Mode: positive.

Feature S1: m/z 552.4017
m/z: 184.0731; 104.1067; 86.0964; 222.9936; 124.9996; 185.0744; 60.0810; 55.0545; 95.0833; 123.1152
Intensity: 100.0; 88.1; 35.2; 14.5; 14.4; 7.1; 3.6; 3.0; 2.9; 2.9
label: -; C5H14NO+; C5H12N+; -; C2H6O4P+; -; -; -; -; -
ID: Fragments are those of a lysophosphatidylcholine. Mass fits LPC 20:0, C28H58NO7P, as [M+H]+. Retention 279 s.

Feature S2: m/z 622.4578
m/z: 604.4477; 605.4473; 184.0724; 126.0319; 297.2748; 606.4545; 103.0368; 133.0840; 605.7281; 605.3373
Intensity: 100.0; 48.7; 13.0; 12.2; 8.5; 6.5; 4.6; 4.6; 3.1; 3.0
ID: Not annotated. Retention 378 s.

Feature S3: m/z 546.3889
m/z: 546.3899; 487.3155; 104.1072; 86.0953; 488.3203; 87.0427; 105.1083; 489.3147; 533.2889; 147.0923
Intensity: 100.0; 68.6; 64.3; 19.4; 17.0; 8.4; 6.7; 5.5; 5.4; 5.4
label: C27H58NNaO6P+ precursor; C24H49NaO6P+; C5H14NO+; C5H12N+; -; -; -; -; -; -
ID: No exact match. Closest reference: LPC O-18:0 ([M+Na]+ 532.3737), shifted by +14.0157 (+CH2). 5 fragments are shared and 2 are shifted. So [M+Na]+ of C27H58NO6P. Likely change: one more CH2 (methylated form or homolog). The scaffold is a hypothesis. Retention 307 s.

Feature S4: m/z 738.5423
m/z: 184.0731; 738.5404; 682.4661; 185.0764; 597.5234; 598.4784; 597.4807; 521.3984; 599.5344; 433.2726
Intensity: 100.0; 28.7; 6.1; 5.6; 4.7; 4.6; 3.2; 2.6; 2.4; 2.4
label: -; C42H77NO7P+ precursor; -; -; C40H69O3+; -; -; -; -; -
ID: ether phosphatidylcholine; PC O-34:5; C42H76NO7P; [M+H]+. Retention 875 s.

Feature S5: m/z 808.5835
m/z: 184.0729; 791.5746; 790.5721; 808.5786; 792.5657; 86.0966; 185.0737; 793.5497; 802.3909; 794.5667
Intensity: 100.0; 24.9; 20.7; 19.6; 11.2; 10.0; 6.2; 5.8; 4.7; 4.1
label: -; -; C46H81NO7P+; C46H83NO8P+ precursor; C46H81O8P+•; C5H12N+; -; -; -; C45H81NO8P+
ID: PC 38:5, C46H82NO8P, [M+H]+; phosphatidylcholine by its class-specific fragments. Sum composition; the individual chains are not resolved. Retention 509 s.

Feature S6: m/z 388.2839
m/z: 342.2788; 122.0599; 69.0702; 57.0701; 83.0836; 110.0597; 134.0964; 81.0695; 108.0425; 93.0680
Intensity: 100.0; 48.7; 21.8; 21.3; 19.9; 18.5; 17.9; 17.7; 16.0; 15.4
label: C23H36NO+; C7H8NO+; C5H9+; C4H9+; -; C6H8NO+; C9H12N+; C6H9+; -; -
ID: Ion formula C24H38NO3+; adduct and structure open. Estimated probability 0.95. Retention 382 s.
Chance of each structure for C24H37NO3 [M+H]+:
8% CC(C)CN1CC2=C(CCC3C2(C)CCC2C(C)(C(=O)O)CCCC23C)C1=O
5% CC(C)CN1CC2=C(C1=O)C1(C)CCC3C(C)(C(=O)O)CCCC3(C)C1CC2
87% none of these

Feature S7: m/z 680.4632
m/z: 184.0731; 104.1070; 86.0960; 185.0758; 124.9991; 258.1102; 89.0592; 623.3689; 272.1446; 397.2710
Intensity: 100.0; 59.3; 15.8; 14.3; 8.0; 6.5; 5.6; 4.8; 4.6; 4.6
label: -; C5H14NO+; C5H12N+; -; C2H6O4P+; C8H21NO6P+; -; -; -; -
ID: Level 3: PC O-30:6 | C38H66NO7P | [M+H]+. Retention 396 s.

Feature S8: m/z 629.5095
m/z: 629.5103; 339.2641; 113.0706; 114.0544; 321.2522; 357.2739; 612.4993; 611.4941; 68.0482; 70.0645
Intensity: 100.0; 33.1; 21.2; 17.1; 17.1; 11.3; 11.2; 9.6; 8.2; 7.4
label: C35H69N2O7+ precursor; C19H35N2O3+; C5H9N2O+; C5H8NO2+; C19H33N2O2+; C19H37N2O4+; -; -; -; C4H8N+
ID: Likely formula C35H68N2O7 ([M+H]+, ion C35H69N2O7+). Estimated probability 0.93. Retention 379 s.

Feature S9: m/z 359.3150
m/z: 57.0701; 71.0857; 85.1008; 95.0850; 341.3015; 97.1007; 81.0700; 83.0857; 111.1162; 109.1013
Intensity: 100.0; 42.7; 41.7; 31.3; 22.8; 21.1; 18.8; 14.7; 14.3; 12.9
label: C4H9+; C5H11+; C6H13+; C7H11+; -; C7H13+; C6H9+; C6H11+; C8H15+; C8H13+
ID: MG 18:0, C21H42O4, [M+H]+ (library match). Belongs to monoacylglycerol. Retention 455 s.

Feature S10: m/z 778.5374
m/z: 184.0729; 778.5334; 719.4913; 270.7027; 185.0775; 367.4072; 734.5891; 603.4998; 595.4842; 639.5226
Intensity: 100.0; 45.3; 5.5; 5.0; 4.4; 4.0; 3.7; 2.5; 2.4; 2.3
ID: [M+H]+ of PC 36:6, C44H76NO8P (rule-based lipid annotation). Retention 564 s.

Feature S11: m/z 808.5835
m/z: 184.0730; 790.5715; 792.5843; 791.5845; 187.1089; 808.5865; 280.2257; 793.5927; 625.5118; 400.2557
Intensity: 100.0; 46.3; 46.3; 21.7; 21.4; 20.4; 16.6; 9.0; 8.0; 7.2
label: -; C46H81NO7P+; -; C46H82NO7P+•; -; C46H83NO8P+ precursor; C17H30NO2+; -; -; -
ID: Fragments are those of a phosphatidylcholine. Mass fits PC 38:5, C46H82NO8P, as [M+H]+. Retention 570 s.

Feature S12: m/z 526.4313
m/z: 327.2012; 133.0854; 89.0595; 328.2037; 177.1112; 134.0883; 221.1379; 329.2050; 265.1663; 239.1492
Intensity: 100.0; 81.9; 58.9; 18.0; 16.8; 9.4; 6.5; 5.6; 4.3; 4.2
label: C14H31O8+; -; -; -; -; -; -; -; -; C10H23O6+
ID: Likely formula C27H56O8 ([M+NH4]+, ion C27H60NO8+). Likely class: Organooxygen compounds. Estimated probability 0.90. Retention 314 s.
Chance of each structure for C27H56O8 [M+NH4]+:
18% CCCCCCCCCCCCCOCCOCCOCCOCCOCCOCCOCCO
6% CCCCCCCCCCCC(C)OCCOCCOCCOCCOCCOCCOCCO (in silico)
76% none of these

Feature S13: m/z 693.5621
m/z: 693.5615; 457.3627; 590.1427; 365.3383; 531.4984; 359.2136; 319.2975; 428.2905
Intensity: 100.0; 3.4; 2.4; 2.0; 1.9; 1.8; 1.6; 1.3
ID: Not annotated. Retention 836 s.

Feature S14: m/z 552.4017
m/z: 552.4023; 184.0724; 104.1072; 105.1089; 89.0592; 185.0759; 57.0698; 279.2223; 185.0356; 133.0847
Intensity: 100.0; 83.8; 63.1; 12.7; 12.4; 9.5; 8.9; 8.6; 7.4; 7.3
label: C28H59NO7P+ precursor; -; C5H14NO+; -; -; -; C4H9+; -; C8H10O3P+; -
ID: Lipid: LPC 20:0 (C28H58NO7P, [M+H]+). Retention 344 s.

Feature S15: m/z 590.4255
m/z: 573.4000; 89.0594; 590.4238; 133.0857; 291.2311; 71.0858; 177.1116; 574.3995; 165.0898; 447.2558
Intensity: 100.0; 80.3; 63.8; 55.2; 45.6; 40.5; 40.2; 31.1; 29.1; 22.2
label: C31H57O9+; -; C31H60NO9+ precursor; -; C19H31O2+; C5H11+; -; -; C10H13O2+; C22H39O9+
ID: Best ion formula, uncertain: C31H60NO9+. Estimated probability 0.79. Retention 254 s.

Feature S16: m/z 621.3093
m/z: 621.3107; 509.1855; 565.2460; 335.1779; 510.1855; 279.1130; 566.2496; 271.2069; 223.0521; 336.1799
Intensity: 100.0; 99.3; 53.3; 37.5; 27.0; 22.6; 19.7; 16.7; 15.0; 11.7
label: C33H51O7P2+ precursor; C25H35O7P2+; C29H43O7P2+; -; -; -; -; -; C11H12O3P+; -
ID: Likely formula C33H50O7P2 ([M+H]+, ion C33H51O7P2+). Likely class: Benzene and substituted derivatives. Estimated probability 0.91. Retention 531 s.
Chance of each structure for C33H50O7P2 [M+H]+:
12% CC(C)(C)c1ccc(OP2OCC3(CO2)COP(=O)(Oc2ccc(C(C)(C)C)cc2C(C)(C)C)OC3)c(C(C)(C)C)c1
4% CC(C)(C)c1ccc(OP2(=O)CC3(CO2)COP(=O)(Oc2ccc(C(C)(C)C)cc2C(C)(C)C)OC3)c(C(C)(C)C)c1 (in silico)
3% CC(C)(C)c1ccc(OP2OCC3(CO2)COP(Oc2cc(O)c(C(C)(C)C)cc2C(C)(C)C)OC3)c(C(C)(C)C)c1 (in silico)
81% none of these

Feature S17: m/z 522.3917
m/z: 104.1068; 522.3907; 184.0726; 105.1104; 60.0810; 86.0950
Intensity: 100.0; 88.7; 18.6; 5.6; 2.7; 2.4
label: C5H14NO+; C27H57NO6P+ precursor; -; -; -; -
ID: [M+H]+ of LPC O-19:1, C27H56NO6P. Estimated probability 0.94. Retention 246 s.

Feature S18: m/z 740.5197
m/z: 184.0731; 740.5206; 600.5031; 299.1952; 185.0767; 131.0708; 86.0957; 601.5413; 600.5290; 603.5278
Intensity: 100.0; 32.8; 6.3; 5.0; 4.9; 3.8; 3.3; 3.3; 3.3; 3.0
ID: Ion formula C41H75NO8P+; adduct and structure open. Likely class: Glycerophospholipids. Estimated probability 0.99. Retention 551 s.

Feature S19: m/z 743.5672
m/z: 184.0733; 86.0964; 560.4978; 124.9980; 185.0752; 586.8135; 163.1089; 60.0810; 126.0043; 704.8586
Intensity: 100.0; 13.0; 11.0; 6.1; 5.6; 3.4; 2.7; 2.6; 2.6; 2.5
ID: No annotation. Retention 866 s.

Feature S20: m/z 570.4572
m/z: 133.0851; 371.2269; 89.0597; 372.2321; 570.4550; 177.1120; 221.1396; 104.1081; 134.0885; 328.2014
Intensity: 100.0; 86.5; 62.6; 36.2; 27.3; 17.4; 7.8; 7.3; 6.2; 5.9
label: C6H13O3+; C16H35O9+; C4H9O2+; -; C29H64NO9+ precursor; C8H17O4+; -; -; -; -
ID: Likely formula C29H60O9 ([M+NH4]+, ion C29H64NO9+). Likely class: Organooxygen compounds. Estimated probability 0.93. Retention 316 s.
Chance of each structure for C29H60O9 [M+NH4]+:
26% CCCCCCCCCCCC(C)OCCOCCOCCOCCOCCOCCOCCOCCO
14% CCCCCCCCCCCCCOCCOCCOCCOCCOCCOCCOCCOCCO
4% CCCCCCCCCCC(CC)OCCOCCOCCOCCOCCOCCOCCOCCO (in silico)
3% CCCCCCC(CCCCCC)OCCOCCOCCOCCOCCOCCOCCOCCO (in silico)
53% none of these

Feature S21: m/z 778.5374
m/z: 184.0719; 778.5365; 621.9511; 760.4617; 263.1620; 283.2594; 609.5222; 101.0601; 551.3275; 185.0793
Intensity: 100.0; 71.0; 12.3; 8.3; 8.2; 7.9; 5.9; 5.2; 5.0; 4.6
label: -; C44H77NO8P+ precursor; -; -; -; -; -; C5H9O2+; -; -
ID: PC 36:6, C44H76NO8P, [M+H]+; phosphatidylcholine by its class-specific fragments. Sum composition; the individual chains are not resolved. Retention 849 s.

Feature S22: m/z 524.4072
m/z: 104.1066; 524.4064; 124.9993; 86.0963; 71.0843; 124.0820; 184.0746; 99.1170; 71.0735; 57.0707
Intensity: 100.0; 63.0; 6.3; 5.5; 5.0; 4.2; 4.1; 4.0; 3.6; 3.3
label: C5H14NO+; C27H59NO6P+ precursor; C2H6O4P+; C5H12N+; -; -; -; C7H15+; -; C4H9+
ID: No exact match. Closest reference: LPC O-18:0 ([M+H]+ 510.3918), shifted by +14.0157 (+CH2). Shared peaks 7, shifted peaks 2. That gives C27H58NO6P ([M+H]+). Suggests one more CH2 (methylated form or homolog). Treat the relationship as a lead only. Retention 334 s.

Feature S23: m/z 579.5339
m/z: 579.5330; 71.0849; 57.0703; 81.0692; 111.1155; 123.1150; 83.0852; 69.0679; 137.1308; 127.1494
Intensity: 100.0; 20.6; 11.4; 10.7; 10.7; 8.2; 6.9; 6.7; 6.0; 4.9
label: C37H71O4+ precursor; C5H11+; C4H9+; C6H9+; -; -; C6H11+; -; -; -
ID: Ion formula C37H71O4+; adduct and structure open. Likely class: Glycerolipids. Estimated probability 0.97. Retention 675 s.

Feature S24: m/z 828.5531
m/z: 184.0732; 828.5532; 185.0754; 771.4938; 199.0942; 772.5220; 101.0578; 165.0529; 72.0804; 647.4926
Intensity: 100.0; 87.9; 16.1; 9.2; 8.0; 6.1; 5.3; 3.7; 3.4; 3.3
label: -; C48H79NO8P+ precursor; -; C45H72O8P+; -; C45H75NO7P+; -; -; -; -
ID: phosphatidylcholine; PC 40:9; C48H78NO8P; [M+H]+. Retention 566 s.

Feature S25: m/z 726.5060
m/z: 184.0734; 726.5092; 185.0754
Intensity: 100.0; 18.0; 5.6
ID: [M+H]+ of PC 32:4, C40H72NO8P (rule-based lipid annotation). Retention 517 s.

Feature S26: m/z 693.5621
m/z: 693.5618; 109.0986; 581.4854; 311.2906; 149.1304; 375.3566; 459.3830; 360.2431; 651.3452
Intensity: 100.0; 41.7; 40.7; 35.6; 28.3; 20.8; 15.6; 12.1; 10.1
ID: Unknown. Retention 833 s.

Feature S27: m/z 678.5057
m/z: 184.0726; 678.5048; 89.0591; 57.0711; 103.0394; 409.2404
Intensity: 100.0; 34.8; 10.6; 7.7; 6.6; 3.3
label: -; C36H73NO8P+ precursor; -; -; C4H7O3+; -
ID: PC 28:0, C36H72NO8P, [M+H]+; phosphatidylcholine by its class-specific fragments. Only the total of carbons and double bonds is known. Retention 887 s.

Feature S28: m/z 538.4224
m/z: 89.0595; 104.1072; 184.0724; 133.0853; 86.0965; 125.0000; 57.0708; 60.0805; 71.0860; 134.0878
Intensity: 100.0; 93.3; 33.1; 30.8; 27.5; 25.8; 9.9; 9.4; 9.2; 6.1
label: -; C5H14NO+; -; -; C5H12N+; C2H6O4P+; -; C3H10N+; C5H11+; -
ID: Ion formula C28H61NO6P+; adduct and structure open. Likely class: Glycerophospholipids. Estimated probability 1.00. Retention 364 s.

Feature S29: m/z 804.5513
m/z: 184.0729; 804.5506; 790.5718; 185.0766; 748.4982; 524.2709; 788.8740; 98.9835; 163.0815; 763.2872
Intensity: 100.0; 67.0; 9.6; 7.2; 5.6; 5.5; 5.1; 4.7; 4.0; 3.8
label: -; C46H79NO8P+ precursor; -; -; -; -; -; H4O4P+; -; -
ID: Lipid: PC 38:7 (C46H78NO8P, [M+H]+). Retention 855 s.

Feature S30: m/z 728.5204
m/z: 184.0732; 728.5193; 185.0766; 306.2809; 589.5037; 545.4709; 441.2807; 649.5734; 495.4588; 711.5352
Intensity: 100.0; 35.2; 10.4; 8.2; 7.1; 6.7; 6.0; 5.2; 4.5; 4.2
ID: Lipid: PC 32:3 (C40H74NO8P, [M+H]+). Only the total of carbons and double bonds is known. Retention 859 s.

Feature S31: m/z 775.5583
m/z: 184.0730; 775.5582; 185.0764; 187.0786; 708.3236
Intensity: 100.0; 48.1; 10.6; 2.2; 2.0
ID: Not annotated. Retention 332 s.

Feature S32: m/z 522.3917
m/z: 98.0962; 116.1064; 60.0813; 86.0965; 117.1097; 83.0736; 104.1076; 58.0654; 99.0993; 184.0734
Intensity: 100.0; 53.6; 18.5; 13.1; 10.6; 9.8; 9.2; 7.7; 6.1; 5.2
label: C6H12N+; C6H14NO+; C3H10N+; C5H12N+; -; -; C5H14NO+; C3H8N+; -; -
ID: Ion formula C27H57NO6P+; adduct and structure open. Likely class: Glycerophospholipids. Estimated probability 1.00. Retention 280 s.

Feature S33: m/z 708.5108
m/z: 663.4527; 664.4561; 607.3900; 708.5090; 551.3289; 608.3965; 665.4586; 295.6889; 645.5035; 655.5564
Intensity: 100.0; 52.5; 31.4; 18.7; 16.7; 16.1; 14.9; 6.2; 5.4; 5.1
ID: Not annotated. Retention 713 s.

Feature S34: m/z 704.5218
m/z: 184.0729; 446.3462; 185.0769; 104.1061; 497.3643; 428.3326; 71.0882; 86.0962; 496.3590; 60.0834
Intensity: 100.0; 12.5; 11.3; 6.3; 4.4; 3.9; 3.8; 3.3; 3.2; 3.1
label: -; -; -; C5H14NO+; -; -; -; -; -; -
ID: Lipid: PC 30:1 (C38H74NO8P, [M+H]+). Retention 467 s.

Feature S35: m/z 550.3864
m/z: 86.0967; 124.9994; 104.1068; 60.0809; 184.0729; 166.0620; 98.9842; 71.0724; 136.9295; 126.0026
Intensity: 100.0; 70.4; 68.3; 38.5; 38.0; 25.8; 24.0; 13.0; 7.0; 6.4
label: C5H12N+; C2H6O4P+; C5H14NO+; C3H10N+; -; C5H13NO3P+; H4O4P+; -; -; -
ID: LPC 20:1, C28H56NO7P, [M+H]+; lysophosphatidylcholine by its class-specific fragments. The chain is known only by its carbons and double bonds. Retention 271 s.

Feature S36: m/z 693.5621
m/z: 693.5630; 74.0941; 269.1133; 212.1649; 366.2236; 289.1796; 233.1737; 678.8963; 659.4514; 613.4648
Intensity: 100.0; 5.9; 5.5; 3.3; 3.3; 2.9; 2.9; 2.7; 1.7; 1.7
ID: Unassigned. Retention 840 s.

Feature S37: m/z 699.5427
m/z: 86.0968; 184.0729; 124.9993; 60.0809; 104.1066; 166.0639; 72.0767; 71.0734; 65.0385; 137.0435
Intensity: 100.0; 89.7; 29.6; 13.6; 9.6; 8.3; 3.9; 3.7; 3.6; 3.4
label: C5H12N+; -; C2H6O4P+; C3H10N+; C5H14NO+; C12H8N+; -; -; -; -
ID: SM 34:3;O2, C39H75N2O6P, [M+H]+; sphingomyelin by its class-specific fragments. Retention 517 s.

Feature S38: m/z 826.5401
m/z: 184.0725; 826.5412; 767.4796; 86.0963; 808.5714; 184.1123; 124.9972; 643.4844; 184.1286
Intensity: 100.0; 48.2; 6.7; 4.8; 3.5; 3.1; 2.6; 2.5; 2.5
label: -; C48H77NO8P+ precursor; -; C5H12N+; -; -; -; -; -
ID: Lipid: PC 40:10 (C48H76NO8P, [M+H]+). Retention 512 s.

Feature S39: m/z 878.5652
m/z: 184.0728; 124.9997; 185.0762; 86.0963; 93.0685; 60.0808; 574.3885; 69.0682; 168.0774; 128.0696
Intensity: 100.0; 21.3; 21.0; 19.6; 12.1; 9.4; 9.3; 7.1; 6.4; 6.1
label: -; C2H6O4P+; -; C5H12N+; -; C3H10N+; -; -; C5H15NO3P+; C6H10NO2+
ID: Level 3: PC 44:12 | C52H80NO8P | [M+H]+. Retention 574 s.

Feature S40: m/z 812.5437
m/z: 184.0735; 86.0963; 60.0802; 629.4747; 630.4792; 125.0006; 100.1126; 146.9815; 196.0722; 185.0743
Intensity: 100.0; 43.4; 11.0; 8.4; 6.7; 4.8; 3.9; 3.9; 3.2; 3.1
label: -; C5H12N+; C3H10N+; -; -; -; -; -; -; -
ID: Ion formula C44H79NO10P+; adduct and structure open. Likely class: Glycerophospholipids. Estimated probability 0.97. Retention 480 s.

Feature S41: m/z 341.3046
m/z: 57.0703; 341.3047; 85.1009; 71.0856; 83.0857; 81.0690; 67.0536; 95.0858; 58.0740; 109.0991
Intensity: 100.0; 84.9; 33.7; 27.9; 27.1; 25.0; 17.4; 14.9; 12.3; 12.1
label: C4H9+; C21H41O3+ precursor; C6H13+; C5H11+; C6H11+; C6H9+; C5H7+; C7H11+; -; -
ID: Ion formula C21H41O3+; adduct and structure open. Likely class: Glycerolipids. Estimated probability 1.00. Retention 459 s.

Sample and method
Organism: Tunicata
Instrument: 6545 Q-TOF LC/MS
Preparation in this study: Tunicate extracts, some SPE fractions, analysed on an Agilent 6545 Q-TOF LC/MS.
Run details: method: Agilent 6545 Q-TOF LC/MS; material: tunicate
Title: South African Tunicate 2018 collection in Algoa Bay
